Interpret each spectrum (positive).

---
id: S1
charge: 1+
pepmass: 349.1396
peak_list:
  123.0446: 2859  # C7H7O2+
  130.0646: 1932  # C9H8N+
  132.0791: 1269
  144.0813: 3750  # C10H10N+
  146.0599: 2130  # C9H8NO+
  156.0811: 7519  # C11H10N+
  168.0799: 3908  # C12H10N+
  169.0829: 1867
  170.0596: 4917  # C11H8NO+
  182.0597: 6835  # C12H8NO+
  183.0656: 1846
  184.0759: 4938  # C12H10NO+
  188.0702: 2895  # C11H10NO2+
  196.0740: 1605  # C10H12O4+•
  198.0527: 2108  # C9H10O5+•
  198.0909: 1349  # C13H12NO+
  202.0855: 2568  # C12H12NO2+
  208.0747: 1225
  211.0867: 2209  # C13H11N2O+
  222.0943: 1313
  229.0995: 1969
  239.0829: 1437
  240.0660: 1539  # C14H10NO3+
  241.0724: 1327
  242.0786: 1590  # C11H14O6+•
  257.0949: 1590
  258.1127: 3166  # C15H16NO3+
  266.0807: 1393  # C16H12NO3+
  274.1100: 1363
  286.1036: 1583
  314.1056: 1794
  329.1130: 5107
  330.1154: 1568
  331.1275: 3757
  332.1123: 9999  # C17H18NO6+
  333.1188: 1321
-> Ion C17H21N2O6+; neutral C17H20N2O6, RDBE 9; structure open. It comes off at 2.1 min.

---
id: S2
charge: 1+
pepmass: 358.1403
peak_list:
  129.0708: 492  # C10H9+
  137.0598: 2646  # C8H9O2+
  146.0600: 479  # C9H8NO+
  156.0807: 9999  # C11H10N+
  157.0830: 1106
  168.0807: 1361  # C12H10N+
  183.0922: 1798  # C12H11N2+
  229.0971: 2510  # C13H13N2O2+
  285.1227: 1527  # C16H17N2O3+
  295.1065: 440
-> Best ion formula, uncertain: C18H20N3O5+. It comes off at 2.5 min.

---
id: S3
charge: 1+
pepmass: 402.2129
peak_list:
  123.1180: 1283
  124.1215: 420
  145.0495: 4104  # C6H9O4+
  202.1073: 9999  # C9H16NO4+
  203.1097: 1171
  228.1248: 819
  402.2114: 1487  # C19H32NO8+ precursor
-> C19H32NO8+; most likely C19H31NO8 as [M+H]+. No structure assigned. Class: Carboxylic acids and derivatives. It comes off at 2.6 min.
Candidates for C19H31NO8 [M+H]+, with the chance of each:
  CC1(C)CC(OC(=O)CCC(=O)O)CC(C)(C)N1CCOC(=O)CCC(=O)O (in silico): 0.22
  not listed: 0.78

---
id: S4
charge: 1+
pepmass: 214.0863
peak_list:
  130.0677: 662
  140.0706: 644
  143.0725: 751
  144.0810: 626  # C10H10N+
  145.0855: 453
  146.0566: 686
  154.0654: 4323  # C11H8N+
  155.0732: 889
  156.0800: 477  # C11H10N+
  167.0724: 3064  # C12H9N+•
  168.0800: 9999  # C12H10N+
  169.0865: 1848
  170.0929: 1186
  172.0771: 781
-> Ion formula C13H12NO2+; adduct and structure open. Another ion of the same compound would help confirm this. It comes off at 2.7 min.

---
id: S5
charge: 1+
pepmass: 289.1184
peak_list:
  130.0652: 429  # C9H8N+
  146.0594: 428  # C9H8NO+
  155.0732: 456
  156.0813: 970  # C11H10N+
  168.0808: 1860  # C12H10N+
  170.0965: 9999  # C12H12N+
  171.0996: 1308
  180.0807: 2221  # C13H10N+
  181.0861: 498
  182.0966: 851  # C13H12N+
  184.0755: 433  # C12H10NO+
  198.0916: 687  # C13H12NO+
  208.0758: 554  # C14H10NO+
  210.0918: 1243  # C14H12NO+
  212.0714: 551  # C13H10NO2+
  216.1019: 3061  # C13H14NO2+
  226.0871: 994  # C14H12NO2+
  272.0922: 792  # C15H14NO4+
-> C15H17N2O4+; most likely C15H16N2O4 as [M+H]+. No structure assigned. It comes off at 2.7 min.
Candidates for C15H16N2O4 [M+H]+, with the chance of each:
  O=C(O)CCC1NC(C(=O)O)Cc2c1[nH]c1ccccc21: 0.49
  O=C(O)CCC1(C(=O)O)NCCc2c1[nH]c1ccccc21: 0.09
  not listed: 0.42

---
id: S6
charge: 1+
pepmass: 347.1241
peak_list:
  193.0757: 2593  # C13H9N2+
  194.0827: 895
  195.0555: 640  # C12H7N2O+
  195.0919: 2392  # C13H11N2+
  206.0838: 1128  # C14H10N2+•
  210.0803: 1266
  211.0866: 9999  # C13H11N2O+
  212.0886: 1435
  213.0661: 831  # C12H9N2O2+
  219.0913: 1266  # C15H11N2+
  221.0716: 2424  # C14H9N2O+
  222.0786: 1802  # C14H10N2O+•
  223.0853: 1500
  224.0935: 779
  234.0794: 554
  235.0857: 1896
  237.1008: 829
  239.0819: 3767  # C14H11N2O2+
  240.0864: 770
  247.0867: 2090  # C16H11N2O+
  251.0803: 593
  254.0810: 561  # C15H12NO3+
  265.0979: 2649  # C16H13N2O2+
  275.0804: 1277
  283.1072: 4804  # C16H15N2O3+
  284.1108: 650
  293.0918: 4067  # C17H13N2O3+
  294.0959: 759
  301.1181: 6176  # C16H17N2O4+
  302.1227: 1043
  311.1026: 6576  # C17H15N2O4+
  312.1051: 1221
  329.1136: 6337  # C17H17N2O5+
  330.1162: 1106
  331.1255: 709
  347.1239: 2372  # C17H19N2O6+ precursor
-> C17H19N2O6+; most likely C17H18N2O6 as [M+H]+. No structure assigned. It comes off at 2.7 min.
Candidates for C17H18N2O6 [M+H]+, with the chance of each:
  O=C(O)c1cc2c([nH]c3ccccc32)c(C(O)CC(O)C(O)CO)n1 (in silico): 0.14
  not listed: 0.86

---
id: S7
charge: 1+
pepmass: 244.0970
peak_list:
  79.0559: 1968
  95.0485: 703  # C6H7O+
  96.0450: 4936  # C5H6NO+
  103.0548: 9999  # C8H7+
  104.0594: 601
  105.0470: 460
  105.0700: 552  # C8H9+
  107.0492: 4751  # C7H7O+
  116.0731: 583
  118.0656: 493  # C8H8N+
  121.0651: 404  # C8H9O+
  130.0656: 1905  # C9H8N+
  131.0496: 3286  # C9H7O+
  131.0725: 617
  143.0724: 1073  # C10H9N+•
  144.0797: 1402
  146.0605: 937  # C9H8NO+
  155.0698: 623  # C8H11O3+
  156.0821: 1770
  157.0880: 1875  # C11H11N+•
  158.0909: 682
  167.0730: 3286  # C12H9N+•
  168.0788: 3584
  169.0834: 870
  170.0959: 762  # C12H12N+
  171.1044: 614
  172.1129: 2344  # C12H14N+
  180.0809: 1918  # C13H10N+
  182.0967: 5458  # C13H12N+
  183.1008: 611
  184.1098: 410
  198.1150: 734
  224.0880: 404
  228.1001: 867
  244.0961: 1323  # C14H14NO3+ precursor
-> C14H14NO3+; most likely C14H13NO3 as [M+H]+. No structure assigned. It comes off at 2.7 min.
Candidates, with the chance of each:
  3-phenyl-2-pyridin-2-yloxypropanoic acid, O=C(O)C(Cc1ccccc1)Oc1ccccn1 as [M+H]+: 0.15
  2-(2-formylpyrrol-1-yl)-3-phenylpropanoic acid, O=Cc1cccn1C(Cc1ccccc1)C(=O)O as [M+H]+: 0.06
  2-(3-hydroxypyridin-1-ium-1-yl)-3-phenylpropanoate, O=C(O)C(Cc1ccccc1)[n+]1cccc(O)c1 as [M]+: 0.04
  3-(4-oxo-1-pyridinyl)-2-phenylpropanoic acid, O=C(O)C(Cn1ccc(=O)cc1)c1ccccc1 as [M+H]+: 0.04
  not listed: 0.71

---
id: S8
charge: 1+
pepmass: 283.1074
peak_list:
  96.0455: 432
  118.0653: 2785  # C8H8N+
  142.0665: 767
  143.0717: 881
  144.0798: 3413
  146.0600: 9999  # C9H8NO+
  147.0623: 856
  160.0763: 421  # C10H10NO+
  170.0592: 1163
  188.0705: 3711  # C11H10NO2+
  195.0910: 1363  # C13H11N2+
-> Ion formula C16H15N2O3+; adduct and structure open. It comes off at 2.8 min.
Candidates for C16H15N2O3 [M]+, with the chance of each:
  O=C(O)C(Cc1c[nH]c2ccccc12)[n+]1cccc(O)c1 (in silico): 0.23
  not listed: 0.77

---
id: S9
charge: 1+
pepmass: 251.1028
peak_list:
  131.0581: 436
  132.0436: 1157  # C8H6NO+
  132.0697: 1662
  133.0750: 1065
  145.0779: 1468
  146.0583: 527
  147.0588: 538
  157.0705: 441
  159.0561: 7499  # C9H7N2O+
  160.0614: 4035  # C6H10NO4+
  161.0708: 2798  # C9H9N2O+
  173.0706: 9999  # C10H9N2O+
  174.0734: 2060
  175.0838: 532
  185.0719: 3066  # C11H9N2O+
  186.0753: 489
  187.0867: 7231  # C11H11N2O+
  189.0630: 952
  197.0733: 1269
  203.0805: 495
  204.1083: 565
  215.0820: 4904  # C12H11N2O2+
  233.0928: 1350  # C12H13N2O3+
  251.1040: 1345  # C12H15N2O4+ precursor
-> C12H15N2O4+; most likely C12H14N2O4 as [M+H]+. No structure assigned. It comes off at 2.9 min.
Candidates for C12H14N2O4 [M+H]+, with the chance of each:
  2-(furan-2-yl)-5-(2S,3S,4-trihydroxybutyl)pyrazine, OCC(O)C(O)Cc1cnc(-c2ccco2)cn1: 0.18
  2-(furan-2-yl)-6-(2S,3S,4-trihydroxybutyl)pyrazine, OCC(O)C(O)Cc1cncc(-c2ccco2)n1: 0.12
  OCC(O)C(O)C(O)c1cnc2ccccc2n1: 0.05
  not listed: 0.65

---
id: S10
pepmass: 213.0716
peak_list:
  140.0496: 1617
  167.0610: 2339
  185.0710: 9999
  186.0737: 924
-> Not annotated. It comes off at 2.9 min.

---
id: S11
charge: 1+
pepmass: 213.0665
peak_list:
  140.0511: 1627
  167.0602: 3127  # C11H7N2+
  185.0711: 9999  # C11H9N2O+
  186.0701: 509
  213.0671: 436  # C12H9N2O2+ precursor
-> C12H9N2O2+; most likely C12H8N2O2 as [M+H]+. No structure assigned. It comes off at 3.0 min.
Candidates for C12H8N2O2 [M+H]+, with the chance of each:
  9H-pyrido[3,4-b]indole-3-carboxylic acid, O=C(O)c1cc2c(cn1)[nH]c1ccccc12: 0.24
  1,6-Phenazinediol, O=c1cccc2[nH]c3c(O)cccc3nc1-2: 0.05
  not listed: 0.71

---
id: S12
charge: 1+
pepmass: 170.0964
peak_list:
  115.0546: 7438  # C9H7+
  116.0561: 640
  117.0582: 509
  127.0560: 411
  128.0613: 5063  # C10H8+•
  129.0470: 447
  129.0642: 617
  130.0644: 3240  # C9H8N+
  140.0482: 744
  141.0583: 695
  141.0722: 813
  142.0652: 2951  # C10H8N+
  143.0723: 1633  # C10H9N+•
  143.0836: 1616
  144.0793: 516
  152.0624: 1186  # C12H8+•
  153.0698: 650  # C12H9+
  154.0654: 9999  # C11H8N+
  155.0727: 8150  # C11H9N+•
  156.0767: 989
  167.0727: 1916
  168.0761: 5063
  170.0934: 4444
-> Ion formula C12H12N+; adduct and structure open. It comes off at 3.0 min.

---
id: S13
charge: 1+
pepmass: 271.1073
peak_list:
  129.0691: 679  # C10H9+
  144.0811: 709  # C10H10N+
  156.0808: 1805  # C11H10N+
  168.0820: 529
  170.0968: 1145  # C12H12N+
  184.0760: 1543  # C12H10NO+
  198.0917: 9999  # C13H12NO+
  199.0938: 1211
  202.0871: 417  # C12H12NO2+
-> Ion formula C15H15N2O3+; adduct and structure open. It comes off at 3.1 min.
Candidates, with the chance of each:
  Cuscutamine, O=C(O)C1Cc2c([nH]c3ccccc23)C2CCC(=O)N12 as [M+H]+: 0.11
  O=C(O)CCC1NC(C(=O)O)Cc2c1[nH]c1ccccc21 as [M+H-H2O]+: 0.03
  not listed: 0.86

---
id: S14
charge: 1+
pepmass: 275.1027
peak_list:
  118.0655: 609  # C8H8N+
  129.0695: 951  # C10H9+
  130.0659: 995  # C9H8N+
  134.0809: 1194
  156.0807: 5419  # C11H10N+
  157.0839: 816
  159.0917: 1875  # C10H11N2+
  167.0735: 437
  168.0810: 1318  # C12H10N+
  170.0609: 433  # C11H8NO+
  183.0917: 505  # C12H11N2+
  184.0757: 9999  # C12H10NO+
  185.0807: 1135
  194.0624: 531
  202.0865: 4118  # C12H12NO2+
  203.0911: 487
  240.0672: 405
-> Formula only (level 4): C14H14N2O4, [M+H]+. It comes off at 3.1 min.

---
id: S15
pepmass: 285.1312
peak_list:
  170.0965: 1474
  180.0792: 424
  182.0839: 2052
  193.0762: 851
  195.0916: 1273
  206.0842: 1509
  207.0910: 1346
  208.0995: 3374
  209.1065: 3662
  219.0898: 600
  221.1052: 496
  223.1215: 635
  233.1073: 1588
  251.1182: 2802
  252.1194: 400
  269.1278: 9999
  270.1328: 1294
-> No annotation. It comes off at 3.1 min.

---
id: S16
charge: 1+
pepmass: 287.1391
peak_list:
  168.0793: 469
  170.0965: 2397  # C12H12N+
  180.0815: 524  # C13H10N+
  181.0765: 466  # C12H9N2+
  182.0842: 2481  # C12H10N2+•
  183.0897: 681
  193.0757: 972  # C13H9N2+
  195.0918: 1012  # C13H11N2+
  197.0705: 441  # C12H9N2O+
  206.0835: 1490  # C14H10N2+•
  207.0919: 1631  # C14H11N2+
  208.0995: 3410  # C14H12N2+•
  209.1064: 4065
  210.1100: 567
  216.1032: 713
  219.0921: 721  # C15H11N2+
  220.0980: 487
  221.1068: 649  # C15H13N2+
  223.1227: 870  # C15H15N2+
  233.1071: 1755  # C16H13N2+
  251.1174: 2971  # C16H15N2O+
  252.1219: 523
  269.1283: 9999  # C16H17N2O2+
  270.1313: 1532
  287.1372: 634  # C16H19N2O3+ precursor
-> C16H19N2O3+; most likely C16H18N2O3 as [M+H]+. No structure assigned. It comes off at 3.1 min.
Candidates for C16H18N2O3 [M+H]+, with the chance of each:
  5-(9H-pyrido[3,4-b]indol-1-yl)pentane-1,2,5-triol, OCC(O)CCC(O)c1nccc2c1[nH]c1ccccc12 (in silico): 0.07
  CC(C(O)CO)C(O)c1nccc2c1[nH]c1ccccc12 (in silico): 0.05
  OCC(O)C(O)CCc1nccc2c1[nH]c1ccccc12 (in silico): 0.03
  not listed: 0.85

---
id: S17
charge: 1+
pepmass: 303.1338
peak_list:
  144.0804: 675  # C10H10N+
  167.0610: 475  # C11H7N2+
  169.0764: 618  # C11H9N2+
  171.0924: 613  # C11H11N2+
  185.0711: 1726  # C11H9N2O+
  195.0924: 434  # C13H11N2+
  211.0883: 2890
  212.0875: 593
  213.0699: 477
  213.1021: 3174  # C13H13N2O+
  214.1068: 534
  224.0924: 499  # C11H14NO4+
  235.0842: 413
  237.1016: 1167  # C15H13N2O+
  239.0818: 1568  # C14H11N2O2+
  241.0965: 3942  # C14H13N2O2+
  242.0997: 578
  247.0859: 568
  255.1136: 521  # C15H15N2O2+
  265.0959: 508
  267.1134: 625  # C16H15N2O2+
  283.1066: 2541
  284.1087: 676
  285.1236: 9999  # C16H17N2O3+
  286.1266: 1699
  303.1348: 709  # C16H19N2O4+ precursor
-> C16H19N2O4+; most likely C16H18N2O4 as [M+H]+. No structure assigned. It comes off at 3.1 min.

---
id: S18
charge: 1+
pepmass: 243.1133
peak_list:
  144.0813: 591  # C10H10N+
  155.0727: 742
  156.0808: 784  # C11H10N+
  167.0724: 651
  168.0810: 4492  # C12H10N+
  169.0883: 1443  # C12H11N+•
  170.0964: 9999  # C12H12N+
  171.0995: 695
  182.0965: 1670  # C13H12N+
  195.0918: 1688  # C13H11N2+
  198.0919: 536  # C13H12NO+
  210.0903: 423
  216.1012: 2339  # C13H14NO2+
  228.1015: 1537
-> Ion formula C14H15N2O2+; adduct and structure open. It comes off at 3.3 min.

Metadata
Source given for the study: food metagenome
Acquired on: maXis
Study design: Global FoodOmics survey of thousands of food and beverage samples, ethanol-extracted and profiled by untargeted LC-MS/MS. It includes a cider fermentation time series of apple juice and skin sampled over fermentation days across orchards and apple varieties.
Material: food
Method: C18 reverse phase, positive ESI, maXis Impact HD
Extract: ethanol-water
Data set: GFOP - Food - Plate1-26;28
